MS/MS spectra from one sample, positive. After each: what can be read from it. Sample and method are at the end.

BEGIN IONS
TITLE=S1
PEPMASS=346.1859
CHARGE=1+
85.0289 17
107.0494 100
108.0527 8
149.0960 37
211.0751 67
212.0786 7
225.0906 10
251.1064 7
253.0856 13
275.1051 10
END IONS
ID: Likely formula C16H24O7 ([M+NH4]+, ion C16H28NO7+). It comes off at 2.2 min.
Peak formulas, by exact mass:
- m/z 149.0960 C10H13O+ (loss of C6H15NO6)
- m/z 107.0494 C7H7O+
- m/z 85.0289 C4H5O2+
Candidates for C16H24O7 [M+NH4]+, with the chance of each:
- Rhododendrin, CC(CCc1ccc(O)cc1)OC1OC(CO)C(O)C(O)C1O: 46%
- CC(O)CCc1ccc(OC2OC(CO)C(O)C(O)C2O)cc1: 17%
- none of these: 37%

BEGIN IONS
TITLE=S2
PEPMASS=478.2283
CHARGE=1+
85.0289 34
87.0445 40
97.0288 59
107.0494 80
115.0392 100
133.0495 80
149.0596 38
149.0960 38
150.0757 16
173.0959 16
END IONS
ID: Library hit: OC1C(O)C(COC2OCC(O)(CO)C2O)OC(OC(C)CCc2ccc(O)cc2)C1O; C21H32O11; [M+NH4]+. Isomers are not excluded. Compound class: Lipids and lipid-like molecules > Fatty Acyls. It comes off at 2.2 min.
Peak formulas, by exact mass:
- m/z 173.0959 C12H13O+
- m/z 150.0757 C5H12NO4+
- m/z 149.0960 C10H13O+
- m/z 149.0596 C9H9O2+
- m/z 133.0495 C5H9O4+
- m/z 115.0392 C5H7O3+
- m/z 107.0494 C7H7O+
- m/z 97.0288 C5H5O2+
- m/z 87.0445 C4H7O2+
- m/z 85.0289 C4H5O2+

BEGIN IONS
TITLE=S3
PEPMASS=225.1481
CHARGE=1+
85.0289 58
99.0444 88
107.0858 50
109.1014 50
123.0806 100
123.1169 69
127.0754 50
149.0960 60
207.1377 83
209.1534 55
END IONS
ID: The ion is C13H21O3+. It comes off at 2.2 min.
Peak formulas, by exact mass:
- m/z 207.1377 C13H19O2+ (loss of H2O)
- m/z 149.0960 C10H13O+ (loss of C3H8O2)
- m/z 127.0754 C7H11O2+ (loss of C6H10O)
- m/z 123.1169 C9H15+ (loss of C4H6O3)
- m/z 109.1014 C8H13+ (loss of C5H8O3)
- m/z 107.0858 C8H11+ (loss of C5H10O3)
- m/z 99.0444 C5H7O2+ (loss of C8H14O)
- m/z 85.0289 C4H5O2+ (loss of C9H16O)

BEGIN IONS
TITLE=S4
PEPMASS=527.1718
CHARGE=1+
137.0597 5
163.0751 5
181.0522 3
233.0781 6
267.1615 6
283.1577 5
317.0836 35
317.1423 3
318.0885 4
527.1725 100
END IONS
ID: Likely formula C22H32O13 ([M+Na]+, ion C22H32NaO13+). It comes off at 2.2 min.
Peak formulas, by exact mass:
- m/z 527.1725 C22H32NaO13+ precursor
- m/z 317.0836 C11H18NaO9+
- m/z 233.0781 C11H14NaO4+
- m/z 163.0751 C10H11O2+
- m/z 137.0597 C8H9O2+
Candidates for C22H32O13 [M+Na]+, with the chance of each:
- COc1cc(C=CCO)cc(OC)c1OC1OC(COC2OCC(O)(CO)C2O)C(O)C(O)C1O: 18%
- none of these: 82%

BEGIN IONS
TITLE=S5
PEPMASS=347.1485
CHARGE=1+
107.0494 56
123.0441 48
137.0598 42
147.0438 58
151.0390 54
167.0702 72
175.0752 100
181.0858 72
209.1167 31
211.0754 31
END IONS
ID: Likely formula C19H22O6 ([M+H]+, ion C19H23O6+). It comes off at 2.3 min.
Peak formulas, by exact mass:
- m/z 211.0754 C14H11O2+ (loss of C5H12O4)
- m/z 209.1167 C12H17O3+ (loss of C7H6O3)
- m/z 181.0858 C10H13O3+ (loss of C9H10O3)
- m/z 175.0752 C11H11O2+ (loss of C8H12O4)
- m/z 167.0702 C9H11O3+ (loss of C10H12O3)
- m/z 151.0390 C8H7O3+ (loss of C11H16O3)
- m/z 147.0438 C9H7O2+
- m/z 137.0598 C8H9O2+
- m/z 123.0441 C7H7O2+
- m/z 107.0494 C7H7O+

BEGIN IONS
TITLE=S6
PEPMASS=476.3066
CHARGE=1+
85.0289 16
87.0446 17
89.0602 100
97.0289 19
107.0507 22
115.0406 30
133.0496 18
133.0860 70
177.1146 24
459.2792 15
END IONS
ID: The ion is C20H46NO11+. Class: Organooxygen compounds. It comes off at 2.3 min.
Peak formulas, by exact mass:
- m/z 459.2792 C20H43O11+ (loss of NH3)
- m/z 177.1146 C11H15NO+•
- m/z 133.0860 C6H13O3+
- m/z 133.0496 C5H9O4+
- m/z 97.0289 C5H5O2+
- m/z 89.0602 C4H9O2+
- m/z 87.0446 C4H7O2+
- m/z 85.0289 C4H5O2+

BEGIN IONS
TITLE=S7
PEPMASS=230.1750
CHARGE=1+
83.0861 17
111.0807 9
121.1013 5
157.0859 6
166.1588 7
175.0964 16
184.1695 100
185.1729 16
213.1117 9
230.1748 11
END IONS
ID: Likely formula C12H23NO3 ([M+H]+, ion C12H24NO3+). Class: Carboxylic acids and derivatives. It comes off at 2.3 min.
Peak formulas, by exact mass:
- m/z 230.1748 C12H24NO3+ precursor
- m/z 184.1695 C11H22NO+ (loss of CH2O2)
- m/z 166.1588 C11H20N+ (loss of CH2O2 + H2O)
- m/z 157.0859 C8H13O3+ (loss of C4H11N)
- m/z 111.0807 C7H11O+ (loss of C5H13NO2)
- m/z 83.0861 C6H11+ (loss of C6H13NO3)

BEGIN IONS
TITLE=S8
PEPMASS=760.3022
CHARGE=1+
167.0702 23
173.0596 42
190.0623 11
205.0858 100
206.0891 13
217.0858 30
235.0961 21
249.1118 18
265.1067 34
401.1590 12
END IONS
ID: [M+NH4]+, C34H46O18, COc1cc(C2OCC3C(c4cc(OC)c(OC5OC(CO)C(O)C(O)C5O)c(OC)c4)OCC23)cc(OC)c1OC1OC(CO)C(O)C(O)C1O, Eleutheroside E [level 2] Stereochemistry is not determined. (Lignan glycosides). It comes off at 2.3 min.
Peak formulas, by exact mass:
- m/z 401.1590 C22H25O7+
- m/z 265.1067 C14H17O5+
- m/z 235.0961 C13H15O4+
- m/z 217.0858 C13H13O3+
- m/z 205.0858 C12H13O3+
- m/z 190.0623 C11H10O3+•
- m/z 173.0596 C11H9O2+
- m/z 167.0702 C9H11O3+

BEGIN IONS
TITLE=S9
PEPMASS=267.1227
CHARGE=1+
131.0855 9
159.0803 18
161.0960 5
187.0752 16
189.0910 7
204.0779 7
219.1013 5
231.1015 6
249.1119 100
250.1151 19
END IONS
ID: Likely formula C14H18O5 ([M+H]+, ion C14H19O5+). It comes off at 2.3 min.
Peak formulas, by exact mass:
- m/z 249.1119 C14H17O4+ (loss of H2O)
- m/z 231.1015 C14H15O3+ (loss of 2 H2O)
- m/z 219.1013 C13H15O3+ (loss of CH4O2)
- m/z 189.0910 C12H13O2+ (loss of C2H6O3)
- m/z 187.0752 C12H11O2+ (loss of C2H8O3)
- m/z 161.0960 C11H13O+ (loss of C3H6O4)
- m/z 159.0803 C11H11O+ (loss of C3H8O4)
- m/z 131.0855 C10H11+ (loss of C4H8O5)

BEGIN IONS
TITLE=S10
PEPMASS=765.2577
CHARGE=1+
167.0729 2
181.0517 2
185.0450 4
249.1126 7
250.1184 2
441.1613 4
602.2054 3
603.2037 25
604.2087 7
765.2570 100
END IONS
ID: Level 3: C34H46O18 | [M+Na]+ | Eleutheroside E or isomer | COc1cc(C2OCC3C(c4cc(OC)c(OC5OC(CO)C(O)C(O)C5O)c(OC)c4)OCC23)cc(OC)c1OC1OC(CO)C(O)C(O)C1O. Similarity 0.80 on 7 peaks. It comes off at 2.3 min.
Peak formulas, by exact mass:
- m/z 765.2570 C34H46NaO18+ precursor
- m/z 603.2037 C28H36NaO13+ (loss of C6H10O5)
- m/z 185.0450 C8H9O5+

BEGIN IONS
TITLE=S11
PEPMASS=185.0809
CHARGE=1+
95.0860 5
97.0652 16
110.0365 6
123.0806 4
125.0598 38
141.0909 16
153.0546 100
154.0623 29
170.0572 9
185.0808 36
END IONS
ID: The ion is C9H13O4+. Class: Phenols. It comes off at 2.3 min.
Peak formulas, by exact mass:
- m/z 185.0808 C9H13O4+ precursor
- m/z 154.0623 C8H10O3+•
- m/z 153.0546 C8H9O3+ (loss of CH4O)
- m/z 141.0909 C8H13O2+ (loss of CO2)
- m/z 125.0598 C7H9O2+ (loss of C2H4O2)
- m/z 97.0652 C6H9O+ (loss of C3H4O3)
- m/z 95.0860 C7H11+ (loss of C2H2O4)

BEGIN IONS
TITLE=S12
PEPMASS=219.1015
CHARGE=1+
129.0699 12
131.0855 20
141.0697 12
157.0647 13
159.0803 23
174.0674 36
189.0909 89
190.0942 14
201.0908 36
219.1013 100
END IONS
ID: The ion is C13H15O3+. May be an in-source fragment. It comes off at 2.3 min.
Peak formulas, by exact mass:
- m/z 219.1013 C13H15O3+ precursor
- m/z 201.0908 C13H13O2+ (loss of H2O)
- m/z 189.0909 C12H13O2+ (loss of CH2O)
- m/z 174.0674 C11H10O2+•
- m/z 159.0803 C11H11O+ (loss of C2H4O2)
- m/z 157.0647 C11H9O+ (loss of C2H6O2)
- m/z 141.0697 C11H9+ (loss of C2H6O3)
- m/z 131.0855 C10H11+ (loss of C3H4O3)
- m/z 129.0699 C10H9+ (loss of C3H6O3)

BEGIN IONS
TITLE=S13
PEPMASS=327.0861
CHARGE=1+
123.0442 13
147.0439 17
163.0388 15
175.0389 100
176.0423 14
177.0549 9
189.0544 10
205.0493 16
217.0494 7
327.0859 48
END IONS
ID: The ion is C18H15O6+. Class: Flavonoids. It comes off at 2.4 min.
Peak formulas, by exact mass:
- m/z 327.0859 C18H15O6+ precursor
- m/z 217.0494 C12H9O4+ (loss of C6H6O2)
- m/z 205.0493 C11H9O4+ (loss of C7H6O2)
- m/z 189.0544 C11H9O3+ (loss of C7H6O3)
- m/z 177.0549 C10H9O3+ (loss of C8H6O3)
- m/z 175.0389 C10H7O3+ (loss of C8H8O3)
- m/z 163.0388 C9H7O3+ (loss of C9H8O3)
- m/z 147.0439 C9H7O2+ (loss of C9H8O4)
- m/z 123.0442 C7H7O2+

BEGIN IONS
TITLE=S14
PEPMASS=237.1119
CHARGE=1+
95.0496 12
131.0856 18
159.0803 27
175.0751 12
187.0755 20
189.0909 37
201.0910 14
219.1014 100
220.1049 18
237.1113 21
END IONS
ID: The ion is C13H17O4+. It comes off at 2.4 min.
Peak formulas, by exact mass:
- m/z 237.1113 C13H17O4+ precursor
- m/z 219.1014 C13H15O3+ (loss of H2O)
- m/z 201.0910 C13H13O2+ (loss of 2 H2O)
- m/z 189.0909 C12H13O2+ (loss of CH4O2)
- m/z 187.0755 C12H11O2+ (loss of CH6O2)
- m/z 175.0751 C11H11O2+ (loss of C2H6O2)
- m/z 159.0803 C11H11O+ (loss of C2H6O3)
- m/z 131.0856 C10H11+ (loss of C3H6O4)
- m/z 95.0496 C6H7O+ (loss of C7H10O3)

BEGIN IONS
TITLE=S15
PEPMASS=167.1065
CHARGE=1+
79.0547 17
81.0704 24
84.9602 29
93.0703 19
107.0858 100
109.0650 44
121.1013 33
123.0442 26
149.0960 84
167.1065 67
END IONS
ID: The ion is C10H15O2+. It comes off at 2.4 min.
Peak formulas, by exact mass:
- m/z 167.1065 C10H15O2+ precursor
- m/z 149.0960 C10H13O+ (loss of H2O)
- m/z 123.0442 C7H7O2+ (loss of C3H8)
- m/z 109.0650 C7H9O+ (loss of C3H6O)
- m/z 107.0858 C8H11+ (loss of C2H4O2)
- m/z 93.0703 C7H9+ (loss of C3H6O2)
- m/z 81.0704 C6H9+ (loss of C4H6O2)
- m/z 79.0547 C6H7+ (loss of C4H8O2)

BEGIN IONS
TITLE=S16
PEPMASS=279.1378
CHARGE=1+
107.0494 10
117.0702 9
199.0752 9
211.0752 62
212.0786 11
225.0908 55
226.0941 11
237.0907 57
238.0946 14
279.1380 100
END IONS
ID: The ion is C19H19O2+. It comes off at 2.4 min.
Peak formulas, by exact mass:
- m/z 279.1380 C19H19O2+ precursor
- m/z 237.0907 C16H13O2+ (loss of C3H6)
- m/z 225.0908 C15H13O2+ (loss of C4H6)
- m/z 211.0752 C14H11O2+ (loss of C5H8)
- m/z 199.0752 C13H11O2+ (loss of C6H8)
- m/z 117.0702 C9H9+ (loss of C10H10O2)
- m/z 107.0494 C7H7O+ (loss of C12H12O)

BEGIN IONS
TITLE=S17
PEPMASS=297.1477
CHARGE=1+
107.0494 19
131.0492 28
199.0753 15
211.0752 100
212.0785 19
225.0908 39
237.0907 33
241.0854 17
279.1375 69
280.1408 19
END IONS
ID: Likely formula C19H20O3 ([M+H]+, ion C19H21O3+). It comes off at 2.4 min.
Peak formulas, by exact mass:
- m/z 279.1375 C19H19O2+ (loss of H2O)
- m/z 241.0854 C15H13O3+ (loss of C4H8)
- m/z 237.0907 C16H13O2+ (loss of C3H8O)
- m/z 225.0908 C15H13O2+ (loss of C4H8O)
- m/z 211.0752 C14H11O2+ (loss of C5H10O)
- m/z 199.0753 C13H11O2+ (loss of C6H10O)
- m/z 131.0492 C9H7O+ (loss of C10H14O2)
- m/z 107.0494 C7H7O+ (loss of C12H14O2)
Candidates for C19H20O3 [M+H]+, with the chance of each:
- Acerogenin L, O=C1CCCCc2ccc(cc2)Oc2cc(ccc2O)CC1: 6%
- Oc1ccc2cc1Oc1ccc(cc1)CCC(O)CCC=C2 (in silico): 4%
- none of these: 90%

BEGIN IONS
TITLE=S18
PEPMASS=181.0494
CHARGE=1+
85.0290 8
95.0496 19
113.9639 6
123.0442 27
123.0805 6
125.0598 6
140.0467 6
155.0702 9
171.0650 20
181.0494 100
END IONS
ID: The ion is C9H9O4+. May be an in-source fragment. It comes off at 2.4 min.
Peak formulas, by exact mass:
- m/z 181.0494 C9H9O4+ precursor
- m/z 140.0467 C7H8O3+•
- m/z 125.0598 C7H9O2+ (loss of C2O2)
- m/z 123.0442 C7H7O2+ (loss of C2H2O2)
- m/z 95.0496 C6H7O+ (loss of C3H2O3)
- m/z 85.0290 C4H5O2+ (loss of C5H4O2)

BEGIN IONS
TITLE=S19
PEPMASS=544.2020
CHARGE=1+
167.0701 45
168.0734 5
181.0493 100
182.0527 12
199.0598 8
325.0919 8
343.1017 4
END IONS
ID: Likely formula C24H30O13 ([M+NH4]+, ion C24H34NO13+). Class: Tannins. It comes off at 2.4 min.
Peak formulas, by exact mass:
- m/z 343.1017 C15H19O9+
- m/z 325.0919 C15H17O8+
- m/z 199.0598 C9H11O5+
- m/z 181.0493 C9H9O4+
- m/z 167.0701 C9H11O3+
Candidates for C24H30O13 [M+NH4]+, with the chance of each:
- COc1cc(C(=O)OCC2OC(Oc3c(OC)cc(CO)cc3OC)C(O)C(O)C2O)cc(OC)c1O (in silico): 18%
- COc1cc(COC2OC(COC(=O)c3cc(OC)c(O)c(OC)c3)C(O)C(O)C2O)cc(OC)c1O (in silico): 3%
- none of these: 79%

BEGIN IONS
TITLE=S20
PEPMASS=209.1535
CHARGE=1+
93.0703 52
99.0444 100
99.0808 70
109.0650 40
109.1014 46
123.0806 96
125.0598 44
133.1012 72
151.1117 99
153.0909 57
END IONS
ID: The ion is C13H21O2+. It comes off at 2.4 min.
Peak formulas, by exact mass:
- m/z 153.0909 C9H13O2+ (loss of C4H8)
- m/z 151.1117 C10H15O+ (loss of C3H6O)
- m/z 133.1012 C10H13+ (loss of C3H8O2)
- m/z 125.0598 C7H9O2+ (loss of C6H12)
- m/z 109.1014 C8H13+ (loss of C5H8O2)
- m/z 109.0650 C7H9O+ (loss of C6H12O)
- m/z 99.0808 C6H11O+ (loss of C7H10O)
- m/z 99.0444 C5H7O2+ (loss of C8H14)
- m/z 93.0703 C7H9+ (loss of C6H12O2)

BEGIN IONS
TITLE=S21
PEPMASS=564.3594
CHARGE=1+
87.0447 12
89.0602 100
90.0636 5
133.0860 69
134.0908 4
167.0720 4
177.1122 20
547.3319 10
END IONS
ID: [M+NH4]+ of dodecaethylene glycol (C24H50O13); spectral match. OCCOCCOCCOCCOCCOCCOCCOCCOCCOCCOCCOCCO. (Organic oxygen compounds / Organooxygen compounds). It comes off at 2.4 min.
Peak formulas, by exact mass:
- m/z 547.3319 C24H51O13+ (loss of NH3)
- m/z 177.1122 C8H17O4+ (piece *CCOCCOCCOCCO)
- m/z 133.0860 C6H13O3+ (piece *CCOCCOCCO)
- m/z 89.0602 C4H9O2+ (piece *CCOCCO)
- m/z 87.0447 C4H7O2+

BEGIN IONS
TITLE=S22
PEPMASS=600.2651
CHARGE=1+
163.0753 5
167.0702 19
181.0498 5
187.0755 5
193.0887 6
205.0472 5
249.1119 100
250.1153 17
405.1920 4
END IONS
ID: Formula C28H38O13, ion [M+NH4]+. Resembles Lyoniresinol 9'-glucoside (COc1cc(C2c3c(cc(OC)c(O)c3OC)CC(CO)C2COC2OC(CO)C(O)C(O)C2O)cc(OC)c1O) but not peak for peak; possibly an isomer. Ambiguous: COc1cc(C2c3cc(OC)c(OC4OC(CO)C(O)C(O)C4O)c(OC)c3CC(CO)C2CO)cc(OC)c1O fits too. It comes off at 2.4 min.
Peak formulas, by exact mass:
- m/z 249.1119 C14H17O4+
- m/z 187.0755 C12H11O2+
- m/z 167.0702 C9H11O3+

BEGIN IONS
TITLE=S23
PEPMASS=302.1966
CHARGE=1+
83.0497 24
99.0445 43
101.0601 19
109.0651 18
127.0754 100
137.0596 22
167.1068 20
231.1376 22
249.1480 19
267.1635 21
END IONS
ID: Likely formula C15H24O5 ([M+NH4]+, ion C15H28NO5+). It comes off at 2.5 min.
Peak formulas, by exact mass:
- m/z 249.1480 C15H21O3+ (loss of 2 H2O + NH3)
- m/z 231.1376 C15H19O2+ (loss of H9NO3)
- m/z 167.1068 C10H15O2+ (loss of C5H13NO3)
- m/z 137.0596 C8H9O2+ (loss of C7H19NO3)
- m/z 127.0754 C7H11O2+ (loss of C8H17NO3)
- m/z 109.0651 C7H9O+ (loss of C8H19NO4)
- m/z 101.0601 C5H9O2+
- m/z 99.0445 C5H7O2+
- m/z 83.0497 C5H7O+
Candidates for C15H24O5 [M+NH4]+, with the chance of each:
- 14-hydroxypentadecane-2,5,8,11-tetrone, CC(=O)CCC(=O)CCC(=O)CCC(=O)CCC(C)O: 15%
- none of these: 85%

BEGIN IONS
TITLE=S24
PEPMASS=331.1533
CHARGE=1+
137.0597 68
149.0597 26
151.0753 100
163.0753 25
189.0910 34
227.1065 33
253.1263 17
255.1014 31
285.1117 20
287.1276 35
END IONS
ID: The ion is C19H23O5+. It comes off at 2.5 min.
Peak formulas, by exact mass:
- m/z 287.1276 C17H19O4+ (loss of C2H4O)
- m/z 285.1117 C17H17O4+ (loss of C2H6O)
- m/z 255.1014 C16H15O3+ (loss of C3H8O2)
- m/z 227.1065 C15H15O2+ (loss of C4H8O3)
- m/z 189.0910 C12H13O2+ (loss of C7H10O3)
- m/z 163.0753 C10H11O2+ (loss of C9H12O3)
- m/z 151.0753 C9H11O2+ (loss of C10H12O3)
- m/z 149.0597 C9H9O2+ (loss of C10H14O3)
- m/z 137.0597 C8H9O2+ (loss of C11H14O3)

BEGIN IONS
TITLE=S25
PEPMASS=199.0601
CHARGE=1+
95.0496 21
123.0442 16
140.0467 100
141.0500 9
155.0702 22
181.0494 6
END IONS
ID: Neutral formula C9H10O5 ([M+H]+); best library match Syringic acid, SMILES COc1cc(C(=O)O)cc(OC)c1O. It comes off at 2.5 min.
Peak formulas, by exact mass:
- m/z 181.0494 C9H9O4+ (loss of H2O)
- m/z 155.0702 C8H11O3+ (loss of CO2)
- m/z 140.0467 C7H8O3+•
- m/z 123.0442 C7H7O2+ (loss of C2H4O3)
- m/z 95.0496 C6H7O+ (loss of C3H4O4)

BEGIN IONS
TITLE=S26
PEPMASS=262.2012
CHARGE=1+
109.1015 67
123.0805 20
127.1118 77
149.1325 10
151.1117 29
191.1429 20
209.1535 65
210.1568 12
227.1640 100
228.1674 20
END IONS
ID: Likely formula C13H24O4 ([M+NH4]+, ion C13H28NO4+). It comes off at 2.5 min.
Peak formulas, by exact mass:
- m/z 227.1640 C13H23O3+ (loss of H2O + NH3)
- m/z 209.1535 C13H21O2+ (loss of 2 H2O + NH3)
- m/z 191.1429 C13H19O+ (loss of H9NO3)
- m/z 151.1117 C10H15O+ (loss of C3H13NO3)
- m/z 149.1325 C11H17+ (loss of C2H11NO4)
- m/z 127.1118 C8H15O+ (loss of C5H13NO3)
- m/z 109.1015 C8H13+ (loss of C5H15NO4)
Candidates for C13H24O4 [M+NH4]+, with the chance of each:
- CC(=O)CCC(O)C1(C)CCC(C(C)(C)O)O1: 11%
- none of these: 89%

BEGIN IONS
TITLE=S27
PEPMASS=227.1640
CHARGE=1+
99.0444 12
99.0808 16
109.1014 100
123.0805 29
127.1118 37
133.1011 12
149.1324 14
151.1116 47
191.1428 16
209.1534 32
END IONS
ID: The ion is C13H23O3+. It comes off at 2.5 min.
Peak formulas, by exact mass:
- m/z 209.1534 C13H21O2+ (loss of H2O)
- m/z 191.1428 C13H19O+ (loss of 2 H2O)
- m/z 151.1116 C10H15O+ (loss of C3H8O2)
- m/z 149.1324 C11H17+ (loss of C2H6O3)
- m/z 133.1011 C10H13+ (loss of C3H10O3)
- m/z 127.1118 C8H15O+ (loss of C5H8O2)
- m/z 109.1014 C8H13+ (loss of C5H10O3)
- m/z 99.0808 C6H11O+ (loss of C7H12O2)
- m/z 99.0444 C5H7O2+ (loss of C8H16O)

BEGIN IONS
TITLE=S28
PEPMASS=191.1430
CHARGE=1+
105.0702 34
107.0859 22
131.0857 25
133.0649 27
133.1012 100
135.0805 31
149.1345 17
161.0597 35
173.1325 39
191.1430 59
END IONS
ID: The ion is C13H19O+. It comes off at 2.6 min.
Peak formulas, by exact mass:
- m/z 191.1430 C13H19O+ precursor
- m/z 173.1325 C13H17+ (loss of H2O)
- m/z 133.1012 C10H13+ (loss of C3H6O)
- m/z 133.0649 C9H9O+ (loss of C4H10)
- m/z 131.0857 C10H11+ (loss of C3H8O)
- m/z 107.0859 C8H11+ (loss of C5H8O)
- m/z 105.0702 C8H9+ (loss of C5H10O)
Candidates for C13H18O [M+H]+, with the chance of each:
- 4-[(E)-but-2-enylidene]-3,5,5-trimethylcyclohex-2-en-1-one, CC=CC=C1C(C)=CC(=O)CC1(C)C: 6%
- 4-(6,6-dimethyl-2-bicyclo[3.1.1]hept-2-enyl)but-3-en-2-one, CC(=O)C=CC1=CCC2CC1C2(C)C: 6%
- none of these: 88%

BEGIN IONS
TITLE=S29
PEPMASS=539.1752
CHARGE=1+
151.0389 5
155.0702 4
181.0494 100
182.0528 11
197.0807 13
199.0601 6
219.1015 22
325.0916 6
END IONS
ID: Likely formula C25H30O13 ([M+H]+, ion C25H31O13+). Class: Tannins. It comes off at 2.6 min.
Peak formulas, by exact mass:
- m/z 325.0916 C15H17O8+
- m/z 219.1015 C13H15O3+
- m/z 199.0601 C9H11O5+
- m/z 197.0807 C10H13O4+
- m/z 181.0494 C9H9O4+
- m/z 155.0702 C8H11O3+
- m/z 151.0389 C8H7O3+
Candidates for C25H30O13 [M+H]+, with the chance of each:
- COc1cc(C(=O)CCO)ccc1OC1OC(COC(=O)c2cc(OC)c(O)c(OC)c2)C(O)C(O)C1O (in silico): 9%
- COc1cc(C(=O)CCOC2OC(COC(=O)c3cc(OC)c(O)c(OC)c3)C(O)C(O)C2O)ccc1O (in silico): 3%
- none of these: 88%

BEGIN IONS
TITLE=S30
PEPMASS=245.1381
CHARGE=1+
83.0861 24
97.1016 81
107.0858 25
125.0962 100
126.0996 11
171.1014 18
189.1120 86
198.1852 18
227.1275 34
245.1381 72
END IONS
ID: The ion is C12H21O5+. It comes off at 2.7 min.
Peak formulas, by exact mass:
- m/z 245.1381 C12H21O5+ precursor
- m/z 227.1275 C12H19O4+ (loss of H2O)
- m/z 189.1120 C9H17O4+ (loss of C3H4O)
- m/z 171.1014 C9H15O3+ (loss of C3H6O2)
- m/z 107.0858 C8H11+ (loss of C4H10O5)
- m/z 97.1016 C7H13+ (loss of C5H8O5)
- m/z 83.0861 C6H11+ (loss of C6H10O5)

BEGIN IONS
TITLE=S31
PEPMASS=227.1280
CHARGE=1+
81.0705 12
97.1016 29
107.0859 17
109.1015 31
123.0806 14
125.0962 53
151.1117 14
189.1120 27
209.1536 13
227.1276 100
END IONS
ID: The ion is C12H19O4+. It comes off at 2.7 min.
Peak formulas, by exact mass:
- m/z 227.1276 C12H19O4+ precursor
- m/z 189.1120 C9H17O4+ (loss of C3H2)
- m/z 151.1117 C10H15O+ (loss of C2H4O3)
- m/z 109.1015 C8H13+ (loss of C4H6O4)
- m/z 107.0859 C8H11+ (loss of C4H8O4)
- m/z 97.1016 C7H13+ (loss of C5H6O4)
- m/z 81.0705 C6H9+ (loss of C6H10O4)

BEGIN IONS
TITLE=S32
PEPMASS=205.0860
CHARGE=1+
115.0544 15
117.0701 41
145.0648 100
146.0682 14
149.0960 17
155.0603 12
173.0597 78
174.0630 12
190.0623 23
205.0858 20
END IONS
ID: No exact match. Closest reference: Sinapyl alcohol, COc1cc(C=CCO)cc(OC)c1O ([M+H-H2O]+ 193.0859), shifted by +12.0000 (+C). That gives C12H13O3+. The link is tentative. It comes off at 2.7 min.
Peak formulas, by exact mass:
- m/z 205.0858 C12H13O3+ precursor
- m/z 190.0623 C11H10O3+•
- m/z 173.0597 C11H9O2+ (loss of CH4O)
- m/z 145.0648 C10H9O+ (loss of C2H4O2)
- m/z 117.0701 C9H9+ (loss of C3H4O3)
- m/z 115.0544 C9H7+ (loss of C3H6O3)

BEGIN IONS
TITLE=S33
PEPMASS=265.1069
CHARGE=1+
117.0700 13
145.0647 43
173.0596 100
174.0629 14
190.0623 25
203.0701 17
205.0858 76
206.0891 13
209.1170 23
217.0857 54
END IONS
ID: The ion is C14H17O5+. It comes off at 2.7 min.
Peak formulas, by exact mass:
- m/z 217.0857 C13H13O3+ (loss of CH4O2)
- m/z 209.1170 C12H17O3+ (loss of C2O2)
- m/z 205.0858 C12H13O3+ (loss of C2H4O2)
- m/z 203.0701 C12H11O3+ (loss of C2H6O2)
- m/z 190.0623 C11H10O3+•
- m/z 173.0596 C11H9O2+ (loss of C3H8O3)
- m/z 145.0647 C10H9O+ (loss of C4H8O4)
- m/z 117.0700 C9H9+ (loss of C5H8O5)

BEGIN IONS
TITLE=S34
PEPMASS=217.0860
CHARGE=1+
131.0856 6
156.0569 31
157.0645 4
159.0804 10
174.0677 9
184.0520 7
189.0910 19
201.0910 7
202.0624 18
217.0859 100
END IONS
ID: The ion is C13H13O3+. It comes off at 2.7 min.
Peak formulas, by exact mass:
- m/z 217.0859 C13H13O3+ precursor
- m/z 202.0624 C12H10O3+•
- m/z 189.0910 C12H13O2+ (loss of CO)
- m/z 184.0520 C12H8O2+•
- m/z 174.0677 C11H10O2+•
- m/z 159.0804 C11H11O+ (loss of C2H2O2)
- m/z 157.0645 C11H9O+ (loss of C2H4O2)
- m/z 156.0569 C11H8O+•
- m/z 131.0856 C10H11+ (loss of C3H2O3)

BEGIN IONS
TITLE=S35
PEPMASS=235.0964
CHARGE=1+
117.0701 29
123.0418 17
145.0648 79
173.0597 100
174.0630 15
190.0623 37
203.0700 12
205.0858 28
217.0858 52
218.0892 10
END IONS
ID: The ion is C13H15O4+. It comes off at 2.7 min.
Peak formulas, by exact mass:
- m/z 217.0858 C13H13O3+ (loss of H2O)
- m/z 205.0858 C12H13O3+ (loss of CH2O)
- m/z 203.0700 C12H11O3+ (loss of CH4O)
- m/z 190.0623 C11H10O3+•
- m/z 173.0597 C11H9O2+ (loss of C2H6O2)
- m/z 145.0648 C10H9O+ (loss of C3H6O3)
- m/z 117.0701 C9H9+ (loss of C4H6O4)

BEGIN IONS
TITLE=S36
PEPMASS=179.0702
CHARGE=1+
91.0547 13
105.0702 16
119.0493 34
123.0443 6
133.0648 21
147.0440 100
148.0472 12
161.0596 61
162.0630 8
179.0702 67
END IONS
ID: Putatively Coniferyl aldehyde (C10H10O3, [M+H]+): COc1cc(C=CC=O)ccc1O. It comes off at 2.7 min.
Peak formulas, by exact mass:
- m/z 179.0702 C10H11O3+ precursor
- m/z 161.0596 C10H9O2+ (loss of H2O)
- m/z 147.0440 C9H7O2+ coumaroyl acylium
- m/z 133.0648 C9H9O+ (loss of CH2O2)
- m/z 123.0443 C7H7O2+ (piece *c1ccc(O)c(OC)c1)
- m/z 119.0493 C8H7O+ (loss of C2H4O2)
- m/z 105.0702 C8H9+ (loss of C2H2O3)
- m/z 91.0547 C7H7+ benzyl/tropylium

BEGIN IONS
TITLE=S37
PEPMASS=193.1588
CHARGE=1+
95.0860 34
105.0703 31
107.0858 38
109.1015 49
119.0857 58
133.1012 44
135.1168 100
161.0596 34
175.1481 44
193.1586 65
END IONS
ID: The ion is C13H21O+. It comes off at 2.8 min.
Peak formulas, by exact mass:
- m/z 193.1586 C13H21O+ precursor
- m/z 175.1481 C13H19+ (loss of H2O)
- m/z 135.1168 C10H15+ (loss of C3H6O)
- m/z 133.1012 C10H13+ (loss of C3H8O)
- m/z 119.0857 C9H11+ (loss of C4H10O)
- m/z 109.1015 C8H13+ (loss of C5H8O)
- m/z 107.0858 C8H11+ (loss of C5H10O)
- m/z 105.0703 C8H9+ (loss of C5H12O)
- m/z 95.0860 C7H11+ (loss of C6H10O)

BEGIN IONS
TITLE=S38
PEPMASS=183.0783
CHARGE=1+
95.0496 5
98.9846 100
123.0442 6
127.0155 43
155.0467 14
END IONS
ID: C6H15O4P, seen as [M+H]+; assigned to Triethyl phosphate, CCOP(=O)(OCC)OCC. It comes off at 2.8 min.
Peak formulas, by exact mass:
- m/z 155.0467 C4H12O4P+ (loss of C2H4)
- m/z 127.0155 C2H8O4P+ (loss of C4H8)
- m/z 98.9846 H4O4P+ (loss of C6H12)
- m/z 95.0496 C6H7O+ (loss of H9O3P)
Candidates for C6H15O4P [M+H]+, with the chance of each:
- Triethyl phosphate, CCOP(=O)(OCC)OCC: 97%
- none of these: 3%

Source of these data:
Sample origin: Homo sapiens
Mass spectrometer: Q Exactive
Study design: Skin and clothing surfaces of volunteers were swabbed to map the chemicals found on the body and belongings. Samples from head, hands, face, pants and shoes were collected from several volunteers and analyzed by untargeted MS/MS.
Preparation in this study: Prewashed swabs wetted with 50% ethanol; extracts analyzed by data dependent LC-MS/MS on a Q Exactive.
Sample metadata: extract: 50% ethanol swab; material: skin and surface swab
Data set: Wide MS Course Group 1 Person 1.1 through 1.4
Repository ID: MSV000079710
